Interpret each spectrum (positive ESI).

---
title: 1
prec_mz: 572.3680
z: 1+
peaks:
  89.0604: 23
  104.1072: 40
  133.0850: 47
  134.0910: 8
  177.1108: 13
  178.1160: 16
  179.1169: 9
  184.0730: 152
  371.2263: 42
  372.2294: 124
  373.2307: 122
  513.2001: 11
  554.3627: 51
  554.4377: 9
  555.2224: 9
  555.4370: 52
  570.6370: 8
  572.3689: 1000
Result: Fragment formulas: 554.3627 C30H53NO6P+, 372.2294 C19H35NO4P+, 184.0730 C5H15NO4P+, 104.1072 C5H14NO+. lysophosphatidylcholine; LPC 22:4; C30H54NO7P; [M+H]+. Observed at 2.0 min.

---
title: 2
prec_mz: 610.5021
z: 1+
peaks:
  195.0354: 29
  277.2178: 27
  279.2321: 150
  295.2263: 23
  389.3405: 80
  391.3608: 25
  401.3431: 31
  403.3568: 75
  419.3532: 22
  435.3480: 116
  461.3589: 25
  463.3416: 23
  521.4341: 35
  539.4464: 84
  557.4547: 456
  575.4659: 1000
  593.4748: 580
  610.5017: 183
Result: Ion C36H68NO6+, likely [M+NH4]+ of C36H64O6; structure open. Confidence 0.98. Observed at 2.0 min.

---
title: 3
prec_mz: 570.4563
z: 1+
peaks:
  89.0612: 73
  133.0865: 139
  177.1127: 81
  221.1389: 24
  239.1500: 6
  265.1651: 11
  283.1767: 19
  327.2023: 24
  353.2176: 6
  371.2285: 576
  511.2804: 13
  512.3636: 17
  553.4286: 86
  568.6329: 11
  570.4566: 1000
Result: Assigned ions: 553.4286 C29H61O9+, 371.2285 C16H35O9+, 133.0865 C6H13O3+. Ion C29H64NO9+, likely [M+NH4]+ of C29H60O9; structure open. Likely class: Organooxygen compounds. Confidence 0.96. Observed at 2.0 min.
Candidates for C29H60O9 [M+NH4]+, with the chance of each: CCCCCCCCCCCC(C)OCCOCCOCCOCCOCCOCCOCCOCCO 0.23; CCCCCCCCCCCCCOCCOCCOCCOCCOCCOCCOCCOCCO 0.06; CCCCCCC(CCCCCC)OCCOCCOCCOCCOCCOCCOCCOCCO (in silico) 0.03; none of these 0.68

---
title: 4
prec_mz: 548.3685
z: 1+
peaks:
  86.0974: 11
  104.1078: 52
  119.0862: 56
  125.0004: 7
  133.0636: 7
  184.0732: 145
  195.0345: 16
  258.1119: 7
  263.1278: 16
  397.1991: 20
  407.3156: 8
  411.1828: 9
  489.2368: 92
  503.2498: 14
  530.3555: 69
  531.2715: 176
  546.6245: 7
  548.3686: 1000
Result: Peaks explained: 184.0732 C5H15NO4P+, 119.0862 C9H11+, 104.1078 C5H14NO+. lysophosphatidylcholine; LPC 20:2; C28H54NO7P; [M+H]+. Observed at 2.1 min.

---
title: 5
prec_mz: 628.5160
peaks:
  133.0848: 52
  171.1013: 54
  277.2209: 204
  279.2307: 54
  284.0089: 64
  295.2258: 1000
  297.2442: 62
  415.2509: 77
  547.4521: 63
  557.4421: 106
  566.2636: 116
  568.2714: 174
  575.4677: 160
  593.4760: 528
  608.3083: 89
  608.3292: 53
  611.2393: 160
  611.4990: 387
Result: Not annotated. Observed at 2.1 min.

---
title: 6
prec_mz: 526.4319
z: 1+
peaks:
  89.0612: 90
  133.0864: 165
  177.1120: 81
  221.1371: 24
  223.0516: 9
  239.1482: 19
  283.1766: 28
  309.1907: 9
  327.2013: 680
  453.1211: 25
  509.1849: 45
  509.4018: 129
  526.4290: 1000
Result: Fragments: 327.2013 C14H31O8+, 283.1766 C12H27O7+. Ion C27H60NO8+, likely [M+NH4]+ of C27H56O8; structure open. Likely class: Organooxygen compounds. Confidence 0.92. Observed at 2.1 min.

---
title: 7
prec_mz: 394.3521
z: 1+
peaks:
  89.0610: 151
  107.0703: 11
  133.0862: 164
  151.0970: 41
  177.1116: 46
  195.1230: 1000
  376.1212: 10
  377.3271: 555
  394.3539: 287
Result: Main product ions: 377.3271 C21H45O5+, 195.1230 C8H19O5+, 151.0970 C6H15O4+. Ion C21H48NO5+, likely [M+NH4]+ of C21H44O5; structure open. Confidence 0.95. Observed at 2.2 min.
Candidates for C21H44O5 [M+NH4]+, with the chance of each: 2-[2-[2-(2-tridecoxyethoxy)ethoxy]ethoxy]ethanol, CCCCCCCCCCCCCOCCOCCOCCOCCO 0.26; 2-[2-[2-[2-(11-methyldodecoxy)ethoxy]ethoxy]ethoxy]ethanol, CC(C)CCCCCCCCCCOCCOCCOCCOCCO 0.03; none of these 0.71

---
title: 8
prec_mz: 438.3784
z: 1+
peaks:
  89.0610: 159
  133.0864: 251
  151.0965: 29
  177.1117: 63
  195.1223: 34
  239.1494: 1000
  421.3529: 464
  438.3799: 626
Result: Ion C23H52NO6+, likely [M+NH4]+ of C23H48O6; structure open. Likely class: Organooxygen compounds. Confidence 0.98. Observed at 2.2 min.
Candidates for C23H48O6 [M+NH4]+, with the chance of each: 2-[2-[2-[2-(2-tridecoxyethoxy)ethoxy]ethoxy]ethoxy]ethanol, CCCCCCCCCCCCCOCCOCCOCCOCCOCCO 0.20; CCCCCCCCCCCC(C)OCCOCCOCCOCCOCCO (in silico) 0.08; CC(C)CC(C)CCCC(C)CCOCCOCCOCCOCCOCCO 0.03; none of these 0.69

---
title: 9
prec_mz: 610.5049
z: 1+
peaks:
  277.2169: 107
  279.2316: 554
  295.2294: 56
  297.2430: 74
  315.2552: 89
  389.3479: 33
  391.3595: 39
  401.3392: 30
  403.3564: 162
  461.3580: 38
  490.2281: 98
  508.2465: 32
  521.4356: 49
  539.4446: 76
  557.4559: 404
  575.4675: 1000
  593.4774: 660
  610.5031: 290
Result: Ion C36H68NO6+, likely [M+NH4]+ of C36H64O6; structure open. Confidence 0.98. Observed at 2.3 min.

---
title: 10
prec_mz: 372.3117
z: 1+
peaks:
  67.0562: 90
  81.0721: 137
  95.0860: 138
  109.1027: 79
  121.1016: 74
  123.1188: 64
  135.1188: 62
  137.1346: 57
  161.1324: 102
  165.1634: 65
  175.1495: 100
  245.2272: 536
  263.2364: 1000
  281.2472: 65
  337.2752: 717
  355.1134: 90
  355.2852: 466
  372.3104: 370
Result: Fragments: 355.2852 C21H39O4+, 337.2752 C21H37O3+, 263.2364 C18H31O+, 245.2272 C18H29+. Lipid MG 18:2 (C21H38O4, [M+NH4]+); chains and positions are not fixed. Confidence 0.96. Observed at 2.4 min.

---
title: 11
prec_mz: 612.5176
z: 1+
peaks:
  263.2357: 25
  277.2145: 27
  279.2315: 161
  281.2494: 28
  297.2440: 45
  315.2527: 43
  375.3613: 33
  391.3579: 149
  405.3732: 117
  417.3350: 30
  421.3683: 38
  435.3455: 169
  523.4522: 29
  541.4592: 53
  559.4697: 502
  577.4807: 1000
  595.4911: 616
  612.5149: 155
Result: Ion C36H70NO6+, likely [M+NH4]+ of C36H66O6; structure open. Confidence 0.86. Observed at 2.4 min.

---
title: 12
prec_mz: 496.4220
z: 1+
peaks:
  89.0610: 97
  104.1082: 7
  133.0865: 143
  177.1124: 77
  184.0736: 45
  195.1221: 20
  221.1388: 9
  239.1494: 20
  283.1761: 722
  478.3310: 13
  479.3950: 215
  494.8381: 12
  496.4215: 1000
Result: Ion C26H58NO7+, likely [M+NH4]+ of C26H54O7; structure open. Likely class: Organooxygen compounds. Confidence 0.99. Observed at 2.6 min.
Candidates for C26H54O7 [M+NH4]+, with the chance of each: 3,6,9,12,15,18-Hexaoxadotriacontan-1-ol, CCCCCCCCCCCCCCOCCOCCOCCOCCOCCOCCO 0.30; CCCCCCCCCCCCC(C)OCCOCCOCCOCCOCCOCCO (in silico) 0.07; none of these 0.63

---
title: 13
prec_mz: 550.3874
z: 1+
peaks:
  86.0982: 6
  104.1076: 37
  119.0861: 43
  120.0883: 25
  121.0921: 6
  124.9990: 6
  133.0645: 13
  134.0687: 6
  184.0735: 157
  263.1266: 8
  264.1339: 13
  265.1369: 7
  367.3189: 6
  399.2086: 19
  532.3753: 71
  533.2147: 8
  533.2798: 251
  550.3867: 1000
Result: Peaks explained: 532.3753 C28H55NO6P+, 184.0735 C5H15NO4P+, 119.0861 C9H11+. Fragments are those of a lysophosphatidylcholine. Mass fits LPC 20:1, C28H56NO7P, as [M+H]+. Observed at 2.6 min.

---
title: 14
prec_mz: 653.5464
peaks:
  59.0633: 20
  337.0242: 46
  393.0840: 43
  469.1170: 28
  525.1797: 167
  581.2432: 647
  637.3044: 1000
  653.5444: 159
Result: Unassigned. Observed at 2.7 min.

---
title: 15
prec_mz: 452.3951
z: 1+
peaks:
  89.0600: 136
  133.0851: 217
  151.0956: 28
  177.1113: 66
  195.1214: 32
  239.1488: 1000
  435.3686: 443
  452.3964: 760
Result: Peaks explained: 435.3686 C24H51O6+, 239.1488 C10H23O6+. Ion C24H54NO6+, likely [M+NH4]+ of C24H50O6; structure open. Likely class: Organooxygen compounds. Confidence 0.98. Observed at 2.7 min.
Candidates for C24H50O6 [M+NH4]+, with the chance of each: CCCCCCCCCCCCCCOCCOCCOCCOCCOCCO 0.43; CCCCCCCCCCCCC(C)OCCOCCOCCOCCOCCO (in silico) 0.05; none of these 0.52

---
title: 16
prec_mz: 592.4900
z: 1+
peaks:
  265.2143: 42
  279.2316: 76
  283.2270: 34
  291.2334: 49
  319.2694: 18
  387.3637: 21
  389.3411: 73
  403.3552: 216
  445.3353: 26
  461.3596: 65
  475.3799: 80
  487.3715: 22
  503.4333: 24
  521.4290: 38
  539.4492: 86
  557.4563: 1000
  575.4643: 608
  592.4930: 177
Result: Fragments: 575.4643 C36H63O5+, 557.4563 C36H61O4+. Ion C36H66NO5+, likely [M+NH4]+ of C36H62O5; structure open. Confidence 0.92. Observed at 2.7 min.

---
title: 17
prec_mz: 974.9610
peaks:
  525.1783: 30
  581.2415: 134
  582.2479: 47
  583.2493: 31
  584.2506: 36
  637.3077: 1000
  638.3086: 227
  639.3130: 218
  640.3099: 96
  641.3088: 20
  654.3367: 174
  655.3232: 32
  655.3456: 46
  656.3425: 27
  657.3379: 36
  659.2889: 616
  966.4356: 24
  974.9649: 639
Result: Unknown. Observed at 2.7 min.

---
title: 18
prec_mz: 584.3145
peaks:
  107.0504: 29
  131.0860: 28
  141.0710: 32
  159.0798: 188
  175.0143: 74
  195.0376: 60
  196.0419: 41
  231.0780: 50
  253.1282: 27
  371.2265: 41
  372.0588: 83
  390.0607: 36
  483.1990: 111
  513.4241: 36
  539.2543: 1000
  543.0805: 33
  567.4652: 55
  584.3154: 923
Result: Unknown. Observed at 3.0 min.

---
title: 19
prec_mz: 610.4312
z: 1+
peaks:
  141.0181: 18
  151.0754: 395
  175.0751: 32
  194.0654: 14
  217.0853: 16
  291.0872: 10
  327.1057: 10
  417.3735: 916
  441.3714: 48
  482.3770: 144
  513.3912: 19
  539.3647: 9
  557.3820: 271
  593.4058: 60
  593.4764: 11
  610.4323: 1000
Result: Fragment formulas: 593.4058 C34H57O8+, 557.3820 C34H53O6+, 441.3714 C30H49O2+, 417.3735 C28H49O2+, 151.0754 C9H11O2+. Ion C34H60NO8+, likely [M+NH4]+ of C34H56O8; structure open. Likely class: Prenol lipids. Confidence 1.00. Observed at 3.0 min.
Candidates for C34H56O8 [M+NH4]+, with the chance of each: Cc1c(OC2OC(C(=O)O)C(O)C(O)C2O)cc2c(c1C)OC(C)(CCCC(C)CCCC(C)CCCC(C)C)CC2 (in silico) 0.19; none of these 0.81

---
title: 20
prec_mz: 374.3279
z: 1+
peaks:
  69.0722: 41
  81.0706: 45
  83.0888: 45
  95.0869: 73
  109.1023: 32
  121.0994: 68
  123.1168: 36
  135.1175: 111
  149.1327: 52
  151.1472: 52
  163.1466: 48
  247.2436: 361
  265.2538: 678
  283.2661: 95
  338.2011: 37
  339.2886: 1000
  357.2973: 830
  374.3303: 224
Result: Lipid MG 18:1 (C21H40O4, [M+NH4]+); chains and positions are not fixed. Confidence 0.90. Observed at 3.1 min.

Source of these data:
Sample origin: Homo sapiens
Study design: Serum from breast cancer patients was profiled by untargeted metabolomics and lipidomics before and after 3 months of aromatase inhibitor therapy. Half of the patients stopped treatment within 6 months because of arthralgia; the other half stayed on therapy for at least 24 months without significant arthralgia. The aim is to find the effects of therapy and profile changes linked to symptoms.
Sample: material: serum; treatment: before aromatase inhibitor therapy; method: positive mode; clinical group: no significant arthralgia, stayed on therapy; time: baseline
Study: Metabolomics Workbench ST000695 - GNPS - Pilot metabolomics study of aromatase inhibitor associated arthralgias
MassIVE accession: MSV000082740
